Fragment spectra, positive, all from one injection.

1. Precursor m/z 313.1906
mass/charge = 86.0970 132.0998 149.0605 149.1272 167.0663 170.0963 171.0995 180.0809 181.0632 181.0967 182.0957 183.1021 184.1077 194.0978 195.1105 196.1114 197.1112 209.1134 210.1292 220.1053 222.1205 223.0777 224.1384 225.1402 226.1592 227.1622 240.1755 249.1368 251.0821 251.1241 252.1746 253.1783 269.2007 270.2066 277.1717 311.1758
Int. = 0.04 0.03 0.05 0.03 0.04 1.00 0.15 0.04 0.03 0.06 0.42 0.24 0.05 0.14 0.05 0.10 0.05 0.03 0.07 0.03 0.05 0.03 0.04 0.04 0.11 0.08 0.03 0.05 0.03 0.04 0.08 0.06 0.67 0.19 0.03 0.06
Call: The ion is C19H25N2O2+. It comes off at 211 s.
Assigned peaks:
- 269.2007: C18H25N2+ loss of CO2
- 252.1746: C18H22N+ loss of CH3NO2
- 226.1592: C16H20N+ loss of C3H5NO2
- 196.1114: C14H14N+
- 182.0957: C13H12N+
- 181.0967: C9H13N2O2+
- 170.0963: C12H12N+
- 149.0605: C9H9O2+
- 86.0970: C5H12N+

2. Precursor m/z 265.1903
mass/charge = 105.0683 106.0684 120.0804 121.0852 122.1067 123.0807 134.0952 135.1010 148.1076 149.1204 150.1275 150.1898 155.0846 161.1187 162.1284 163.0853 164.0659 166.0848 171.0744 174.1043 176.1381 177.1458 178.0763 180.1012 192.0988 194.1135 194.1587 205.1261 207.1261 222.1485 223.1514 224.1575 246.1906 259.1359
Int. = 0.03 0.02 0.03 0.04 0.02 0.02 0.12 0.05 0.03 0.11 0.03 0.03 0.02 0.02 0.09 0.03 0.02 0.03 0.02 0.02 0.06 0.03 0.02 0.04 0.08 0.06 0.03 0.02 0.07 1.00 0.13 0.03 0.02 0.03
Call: The ion is C15H25N2O2+. It comes off at 225 s.
Assigned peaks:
- 222.1485: C13H20NO2+ loss of C2H5N
- 162.1284: C11H16N+
- 149.1204: C10H15N+•

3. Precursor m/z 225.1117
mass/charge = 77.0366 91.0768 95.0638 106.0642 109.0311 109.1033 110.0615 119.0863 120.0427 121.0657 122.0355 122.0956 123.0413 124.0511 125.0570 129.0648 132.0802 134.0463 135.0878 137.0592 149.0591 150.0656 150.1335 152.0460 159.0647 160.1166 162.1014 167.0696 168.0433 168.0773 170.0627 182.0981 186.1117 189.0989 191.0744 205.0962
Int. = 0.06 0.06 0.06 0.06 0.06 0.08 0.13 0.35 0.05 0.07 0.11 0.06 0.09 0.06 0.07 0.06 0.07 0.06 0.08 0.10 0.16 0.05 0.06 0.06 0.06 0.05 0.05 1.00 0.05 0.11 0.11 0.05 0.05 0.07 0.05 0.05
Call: The ion is C12H17O4+. It comes off at 178 s.
Assigned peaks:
- 168.0773: C9H12O3+•
- 167.0696: C9H11O3+ loss of C3H6O
- 159.0647: C7H11O4+ loss of C5H6
- 149.0591: C9H9O2+ loss of C3H8O2
- 137.0592: C8H9O2+ loss of C4H8O2
- 122.0355: C7H6O2+•
- 121.0657: C8H9O+
- 119.0863: C9H11+

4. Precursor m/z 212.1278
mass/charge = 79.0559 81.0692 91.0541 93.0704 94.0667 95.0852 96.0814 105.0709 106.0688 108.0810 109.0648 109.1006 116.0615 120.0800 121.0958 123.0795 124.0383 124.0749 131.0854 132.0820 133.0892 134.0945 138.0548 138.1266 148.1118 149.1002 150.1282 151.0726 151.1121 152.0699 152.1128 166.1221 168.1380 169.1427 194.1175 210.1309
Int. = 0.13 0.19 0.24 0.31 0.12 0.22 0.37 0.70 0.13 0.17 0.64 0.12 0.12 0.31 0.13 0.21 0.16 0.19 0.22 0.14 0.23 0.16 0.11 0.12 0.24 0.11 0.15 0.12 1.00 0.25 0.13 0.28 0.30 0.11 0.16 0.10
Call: The ion is C11H18NO3+. It comes off at 33 s.
Assigned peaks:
- 194.1175: C11H16NO2+ loss of H2O
- 168.1380: C10H18NO+ loss of CO2
- 166.1221: C10H16NO+ loss of CH2O2
- 152.0699: C8H10NO2+ loss of C3H8O
- 151.1121: C10H15O+ loss of CH3NO2
- 150.1282: C10H16N+ loss of CH2O3
- 148.1118: C10H14N+ loss of CH2O2 + H2O
- 138.1266: C9H16N+ loss of C2H2O3
- 138.0548: C7H8NO2+ loss of C4H10O
- 133.0892: C9H11N+•
- 131.0854: C10H11+ loss of CH7NO3
- 124.0749: C7H10NO+ loss of C4H8O2
- 124.0383: C6H6NO2+ loss of C5H12O
- 123.0795: C8H11O+ loss of C3H7NO2
- 120.0800: C8H10N+ loss of C3H8O3
- 116.0615: C9H8+•
- 109.1006: C8H13+
- 109.0648: C7H9O+
- 108.0810: C7H10N+
- 96.0814: C6H10N+
- 95.0852: C7H11+
- 93.0704: C7H9+
- 91.0541: C7H7+
- 81.0692: C6H9+

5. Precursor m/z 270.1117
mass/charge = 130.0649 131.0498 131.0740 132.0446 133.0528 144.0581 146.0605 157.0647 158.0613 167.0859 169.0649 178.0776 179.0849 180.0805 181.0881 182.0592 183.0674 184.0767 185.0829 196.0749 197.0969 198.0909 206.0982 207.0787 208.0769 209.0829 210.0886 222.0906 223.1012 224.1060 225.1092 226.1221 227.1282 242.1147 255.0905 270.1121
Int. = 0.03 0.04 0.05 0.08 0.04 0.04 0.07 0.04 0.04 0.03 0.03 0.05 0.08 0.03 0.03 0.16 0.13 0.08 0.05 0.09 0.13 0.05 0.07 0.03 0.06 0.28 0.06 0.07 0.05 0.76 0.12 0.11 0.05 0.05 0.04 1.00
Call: Ion C16H16NO3+, likely [M+H]+ of C16H15NO3; structure open. It comes off at 73 s.
Assigned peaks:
- 270.1121: C16H16NO3+ (precursor)
- 226.1221: C15H16NO+ loss of CO2
- 224.1060: C15H14NO+ loss of CH2O2
- 222.0906: C15H12NO+ loss of CH4O2
- 209.0829: C14H11NO+•
- 198.0909: C13H12NO+ loss of C3H4O2
- 197.0969: C14H13O+ loss of C2H3NO2
- 196.0749: C13H10NO+ loss of C3H6O2
- 183.0674: C12H9NO+•
- 182.0592: C12H8NO+ loss of C4H8O2
- 179.0849: C14H11+ loss of C2H5NO3
- 169.0649: C12H9O+
- 157.0647: C11H9O+
- 146.0605: C9H8NO+
- 132.0446: C8H6NO+
- 131.0498: C9H7O+

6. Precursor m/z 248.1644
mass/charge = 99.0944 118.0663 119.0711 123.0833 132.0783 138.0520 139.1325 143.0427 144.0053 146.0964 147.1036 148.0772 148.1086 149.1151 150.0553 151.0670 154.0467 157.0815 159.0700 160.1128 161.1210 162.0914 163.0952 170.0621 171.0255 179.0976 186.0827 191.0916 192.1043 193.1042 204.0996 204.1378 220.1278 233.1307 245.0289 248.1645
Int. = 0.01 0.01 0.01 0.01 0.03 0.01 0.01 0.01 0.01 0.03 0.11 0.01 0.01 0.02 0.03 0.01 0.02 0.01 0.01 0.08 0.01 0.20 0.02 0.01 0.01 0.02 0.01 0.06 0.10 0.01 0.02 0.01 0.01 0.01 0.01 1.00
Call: The ion is C15H22NO2+. It comes off at 133 s.
Assigned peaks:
- 248.1645: C15H22NO2+ (precursor)
- 204.1378: C13H18NO+ loss of C2H4O
- 162.0914: C10H12NO+ loss of C5H10O
- 160.1128: C11H14N+ loss of C4H8O2
- 150.0553: C8H8NO2+ loss of C7H14
- 147.1036: C10H13N+•
- 146.0964: C10H12N+

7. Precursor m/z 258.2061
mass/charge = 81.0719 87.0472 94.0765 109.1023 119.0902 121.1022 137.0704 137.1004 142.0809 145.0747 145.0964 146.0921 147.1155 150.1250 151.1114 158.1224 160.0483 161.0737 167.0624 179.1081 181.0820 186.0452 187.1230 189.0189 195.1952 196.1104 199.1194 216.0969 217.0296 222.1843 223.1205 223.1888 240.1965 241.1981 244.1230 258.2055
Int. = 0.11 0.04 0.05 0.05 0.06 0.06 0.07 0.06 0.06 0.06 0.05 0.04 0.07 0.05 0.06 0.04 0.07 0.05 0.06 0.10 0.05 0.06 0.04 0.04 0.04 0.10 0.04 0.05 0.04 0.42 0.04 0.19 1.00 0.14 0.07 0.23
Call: The ion is C14H28NO3+. It comes off at 175 s.
Assigned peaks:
- 258.2055: C14H28NO3+ (precursor)
- 240.1965: C14H26NO2+ loss of H2O
- 222.1843: C14H24NO+ loss of 2 H2O

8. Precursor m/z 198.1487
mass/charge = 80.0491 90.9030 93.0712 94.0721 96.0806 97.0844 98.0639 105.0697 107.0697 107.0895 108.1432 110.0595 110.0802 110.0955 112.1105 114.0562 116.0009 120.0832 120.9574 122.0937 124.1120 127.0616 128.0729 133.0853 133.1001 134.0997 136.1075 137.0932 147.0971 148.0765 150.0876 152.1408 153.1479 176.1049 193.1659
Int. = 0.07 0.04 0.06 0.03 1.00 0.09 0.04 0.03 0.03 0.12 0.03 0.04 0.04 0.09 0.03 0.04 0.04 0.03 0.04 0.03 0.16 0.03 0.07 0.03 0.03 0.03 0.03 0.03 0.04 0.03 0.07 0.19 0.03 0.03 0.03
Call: The ion is C11H20NO2+. It comes off at 195 s.
Assigned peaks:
- 124.1120: C8H14N+ loss of C3H6O2
- 110.0955: C7H12N+ loss of C4H8O2
- 96.0806: C6H10N+
- 80.0491: C5H6N+

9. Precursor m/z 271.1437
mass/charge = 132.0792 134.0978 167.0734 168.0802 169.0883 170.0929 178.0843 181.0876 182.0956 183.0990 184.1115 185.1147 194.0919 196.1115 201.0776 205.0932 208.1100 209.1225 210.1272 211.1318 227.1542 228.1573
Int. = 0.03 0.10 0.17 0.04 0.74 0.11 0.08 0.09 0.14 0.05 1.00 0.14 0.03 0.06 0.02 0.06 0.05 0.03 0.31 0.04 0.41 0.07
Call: Ion C16H19N2O2+, likely [M+H]+ of C16H18N2O2; structure open. It comes off at 104 s.
Assigned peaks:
- 227.1542: C15H19N2+ loss of CO2
- 210.1272: C15H16N+ loss of CH3NO2
- 196.1115: C14H14N+ loss of C2H5NO2
- 184.1115: C13H14N+ loss of C3H5NO2
- 182.0956: C13H12N+ loss of C3H7NO2
- 169.0883: C12H11N+•
- 168.0802: C12H10N+
- 167.0734: C12H9N+•

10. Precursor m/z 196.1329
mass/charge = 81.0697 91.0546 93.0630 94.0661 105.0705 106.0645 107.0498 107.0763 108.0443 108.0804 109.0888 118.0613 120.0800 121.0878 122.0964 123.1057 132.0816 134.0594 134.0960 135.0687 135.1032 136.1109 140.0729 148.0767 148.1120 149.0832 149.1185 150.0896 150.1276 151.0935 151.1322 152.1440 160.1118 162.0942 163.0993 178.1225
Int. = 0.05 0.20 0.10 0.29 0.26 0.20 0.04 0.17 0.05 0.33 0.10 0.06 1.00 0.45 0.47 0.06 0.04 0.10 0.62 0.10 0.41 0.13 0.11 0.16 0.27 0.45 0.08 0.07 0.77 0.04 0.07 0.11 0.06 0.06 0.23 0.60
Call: The ion is C11H18NO2+. It comes off at 157 s.
Assigned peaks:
- 178.1225: C11H16NO+ loss of H2O
- 163.0993: C10H13NO+•
- 160.1118: C11H14N+ loss of 2 H2O
- 152.1440: C10H18N+ loss of CO2
- 150.1276: C10H16N+ loss of CH2O2
- 149.0832: C9H11NO+•
- 148.1120: C10H14N+ loss of CH4O2
- 135.1032: C9H13N+•
- 134.0960: C9H12N+ loss of C2H6O2
- 134.0594: C8H8NO+ loss of C3H10O
- 132.0816: C9H10N+ loss of C2H8O2
- 122.0964: C8H12N+ loss of C3H6O2
- 121.0878: C8H11N+•
- 120.0800: C8H10N+ loss of C3H8O2
- 108.0804: C7H10N+ loss of C4H8O2
- 108.0443: C6H6NO+ loss of C5H12O
- 107.0498: C7H7O+ loss of C4H11NO
- 106.0645: C7H8N+ loss of C4H10O2
- 105.0705: C8H9+ loss of C3H9NO2
- 91.0546: C7H7+
- 81.0697: C6H9+

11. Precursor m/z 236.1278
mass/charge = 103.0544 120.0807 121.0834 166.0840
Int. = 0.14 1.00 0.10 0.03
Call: Neutral formula C13H17NO3 ([M+H]+); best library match Phe-C4:0, SMILES CCCC(=O)NC(Cc1ccccc1)C(=O)O. It comes off at 230 s.
Assigned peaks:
- 120.0807: C8H10N+ phenylalanine immonium
- 103.0544: C8H7+

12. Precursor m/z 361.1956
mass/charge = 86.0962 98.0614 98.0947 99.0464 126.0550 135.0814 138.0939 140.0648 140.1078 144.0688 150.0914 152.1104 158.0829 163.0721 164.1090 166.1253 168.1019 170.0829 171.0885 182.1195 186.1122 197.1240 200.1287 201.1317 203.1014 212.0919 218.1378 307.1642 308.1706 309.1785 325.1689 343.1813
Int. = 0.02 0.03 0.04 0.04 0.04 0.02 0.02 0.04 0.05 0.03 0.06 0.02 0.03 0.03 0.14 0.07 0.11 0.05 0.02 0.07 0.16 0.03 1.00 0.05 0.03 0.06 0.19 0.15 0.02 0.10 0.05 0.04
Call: The ion is C16H29N2O7+. It comes off at 65 s.
Assigned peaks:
- 307.1642: C16H23N2O4+ loss of 3 H2O
- 218.1378: C10H20NO4+
- 212.0919: C10H14NO4+
- 200.1287: C10H18NO3+
- 186.1122: C9H16NO3+
- 168.1019: C9H14NO2+
- 150.0914: C9H12NO+
- 140.1078: C8H14NO+
- 126.0550: C6H8NO2+

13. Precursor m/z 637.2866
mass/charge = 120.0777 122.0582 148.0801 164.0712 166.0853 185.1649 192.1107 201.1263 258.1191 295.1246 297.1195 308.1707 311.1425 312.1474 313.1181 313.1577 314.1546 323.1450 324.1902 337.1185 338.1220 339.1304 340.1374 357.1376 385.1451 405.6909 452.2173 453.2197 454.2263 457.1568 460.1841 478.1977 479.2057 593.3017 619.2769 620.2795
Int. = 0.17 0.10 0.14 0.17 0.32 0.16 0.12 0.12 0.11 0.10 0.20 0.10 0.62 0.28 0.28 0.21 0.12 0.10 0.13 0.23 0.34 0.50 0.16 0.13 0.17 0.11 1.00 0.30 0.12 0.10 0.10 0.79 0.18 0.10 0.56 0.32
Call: Ion C33H41N4O9+, likely [M+H]+ of C33H40N4O9; structure open. It comes off at 209 s.
Chance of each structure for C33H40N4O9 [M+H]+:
- CC1=C(CCC(=O)O)C(=Cc2[nH]c(CC3NC(=O)C(C(O)CO)=C3C)c(C)c2CCC(=O)O)N=C1C=C1NC(=O)C(C)=C1CCO (in silico) 6%
- Cc1c(C=O)[nH]c(Cc2[nH]c3c(c2C)C(=O)C(C(=O)O)C3c2[nH]c(CC3NC(=O)C(CO)C3C)c(C)c2CCC(=O)O)c1CCO (in silico) 4%
- something else 90%
Assigned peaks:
- 619.2769: C33H39N4O8+ loss of H2O
- 479.2057: C28H31O7+
- 478.1977: C26H28N3O6+
- 460.1841: C23H28N2O8+•
- 454.2263: C32H28N3+
- 452.2173: C25H30N3O5+
- 340.1374: C14H20N4O6+•
- 339.1304: C14H19N4O6+
- 337.1185: C19H17N2O4+
- 323.1450: C12H23N2O8+
- 313.1577: C23H21O+
- 313.1181: C17H17N2O4+
- 311.1425: C23H19O+
- 308.1707: C13H26NO7+
- 297.1195: C12H17N4O5+
- 295.1246: C9H19N4O7+
- 258.1191: C8H20NO8+
- 185.1649: C10H21N2O+
- 166.0853: C9H12NO2+
- 164.0712: C9H10NO2+

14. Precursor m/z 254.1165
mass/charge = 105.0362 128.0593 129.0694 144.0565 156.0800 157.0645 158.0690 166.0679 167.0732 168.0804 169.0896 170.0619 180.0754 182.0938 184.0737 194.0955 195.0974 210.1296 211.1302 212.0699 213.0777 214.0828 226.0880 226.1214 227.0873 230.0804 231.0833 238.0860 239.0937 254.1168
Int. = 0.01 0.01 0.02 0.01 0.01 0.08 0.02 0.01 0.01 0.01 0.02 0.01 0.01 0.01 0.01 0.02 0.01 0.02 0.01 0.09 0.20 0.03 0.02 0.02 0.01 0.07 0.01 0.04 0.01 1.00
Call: The ion is C16H16NO2+. It comes off at 41 s.
Assigned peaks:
- 254.1168: C16H16NO2+ (precursor)
- 238.0860: C15H12NO2+ loss of CH4
- 213.0777: C13H11NO2+•
- 212.0699: C13H10NO2+ loss of C3H6
- 194.0955: C14H12N+ loss of C2H4O2
- 168.0804: C12H10N+ loss of C4H6O2
- 157.0645: C11H9O+ loss of C5H7NO
- 156.0800: C11H10N+ loss of C5H6O2
- 129.0694: C10H9+

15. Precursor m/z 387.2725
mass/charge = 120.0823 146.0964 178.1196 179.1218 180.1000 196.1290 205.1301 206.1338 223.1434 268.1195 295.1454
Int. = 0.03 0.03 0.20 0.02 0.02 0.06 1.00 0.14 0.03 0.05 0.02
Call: The ion is C20H36N4NaO2+. It comes off at 210 s.
Assigned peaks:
- 205.1301: C10H18N2NaO+
- 178.1196: C9H17NNaO+

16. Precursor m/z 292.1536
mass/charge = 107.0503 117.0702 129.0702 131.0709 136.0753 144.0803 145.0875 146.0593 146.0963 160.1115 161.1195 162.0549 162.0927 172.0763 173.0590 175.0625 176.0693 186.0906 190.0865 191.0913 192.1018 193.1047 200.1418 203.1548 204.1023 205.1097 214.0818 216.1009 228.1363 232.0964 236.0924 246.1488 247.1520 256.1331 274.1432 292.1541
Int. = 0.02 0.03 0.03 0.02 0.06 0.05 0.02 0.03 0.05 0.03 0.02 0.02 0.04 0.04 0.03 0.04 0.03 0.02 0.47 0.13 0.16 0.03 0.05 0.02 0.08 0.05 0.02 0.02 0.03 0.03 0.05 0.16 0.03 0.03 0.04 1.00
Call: Ion C16H22NO4+, likely [M+H]+ of C16H21NO4; structure open. It comes off at 34 s.
Assigned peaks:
- 292.1541: C16H22NO4+ (precursor)
- 274.1432: C16H20NO3+ loss of H2O
- 256.1331: C16H18NO2+ loss of 2 H2O
- 246.1488: C15H20NO2+ loss of CH2O2
- 236.0924: C12H14NO4+ loss of C4H8
- 232.0964: C13H14NO3+ loss of C3H8O
- 216.1009: C13H14NO2+ loss of C3H8O2
- 205.1097: C12H15NO2+•
- 204.1023: C12H14NO2+ loss of C4H8O2
- 192.1018: C11H14NO2+
- 190.0865: C11H12NO2+
- 186.0906: C12H12NO+
- 173.0590: C11H9O2+
- 172.0763: C11H10NO+
- 162.0549: C9H8NO2+
- 160.1115: C11H14N+
- 146.0963: C10H12N+
- 146.0593: C9H8NO+
- 144.0803: C10H10N+
- 136.0753: C8H10NO+
- 131.0709: C6H11O3+
- 129.0702: C10H9+
- 117.0702: C9H9+

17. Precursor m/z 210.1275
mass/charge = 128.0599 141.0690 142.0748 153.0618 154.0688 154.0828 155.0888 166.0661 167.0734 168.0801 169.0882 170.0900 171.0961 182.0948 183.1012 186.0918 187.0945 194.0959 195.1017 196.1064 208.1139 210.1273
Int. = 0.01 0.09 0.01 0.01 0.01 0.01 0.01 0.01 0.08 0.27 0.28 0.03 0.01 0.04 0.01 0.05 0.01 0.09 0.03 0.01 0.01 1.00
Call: The ion is C15H16N+. It comes off at 158 s.
Chance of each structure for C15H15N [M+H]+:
- Centanafadine, c1ccc2cc(C34CNCC3C4)ccc2c1 35%
- something else 65%
Assigned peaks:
- 210.1273: C15H16N+ (precursor)
- 194.0959: C14H12N+ loss of CH4
- 169.0882: C12H11N+•
- 168.0801: C12H10N+ loss of C3H6
- 167.0734: C12H9N+•
- 141.0690: C11H9+ loss of C4H7N

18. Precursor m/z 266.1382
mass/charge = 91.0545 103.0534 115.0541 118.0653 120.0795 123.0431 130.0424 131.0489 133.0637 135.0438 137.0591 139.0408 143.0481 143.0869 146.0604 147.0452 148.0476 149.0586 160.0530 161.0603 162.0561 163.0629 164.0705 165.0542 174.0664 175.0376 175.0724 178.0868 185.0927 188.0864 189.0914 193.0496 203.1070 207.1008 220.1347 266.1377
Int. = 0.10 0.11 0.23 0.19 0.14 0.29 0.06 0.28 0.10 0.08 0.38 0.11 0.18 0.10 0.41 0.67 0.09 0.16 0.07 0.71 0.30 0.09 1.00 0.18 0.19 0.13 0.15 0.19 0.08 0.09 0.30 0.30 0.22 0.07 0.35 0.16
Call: The ion is C14H20NO4+. It comes off at 84 s.
Assigned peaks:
- 266.1377: C14H20NO4+ (precursor)
- 207.1008: C12H15O3+ loss of C2H5NO
- 203.1070: C13H15O2+ loss of CH5NO2
- 193.0496: C10H9O4+ loss of C4H11N
- 189.0914: C12H13O2+ loss of C2H7NO2
- 178.0868: C10H12NO2+ loss of C4H8O2
- 165.0542: C9H9O3+
- 164.0705: C9H10NO2+
- 161.0603: C10H9O2+
- 146.0604: C9H8NO+
- 143.0481: C10H7O+
- 137.0591: C8H9O2+
- 135.0438: C8H7O2+
- 131.0489: C9H7O+
- 123.0431: C7H7O2+
- 118.0653: C8H8N+
- 115.0541: C9H7+
- 103.0534: C8H7+
- 91.0545: C7H7+

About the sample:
Species: Mus musculus
Acquired on: impact
Method: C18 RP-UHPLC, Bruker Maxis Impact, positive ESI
Extract: methanol-water (1:1)
Material: caecum tissue
Health: healthy
Study: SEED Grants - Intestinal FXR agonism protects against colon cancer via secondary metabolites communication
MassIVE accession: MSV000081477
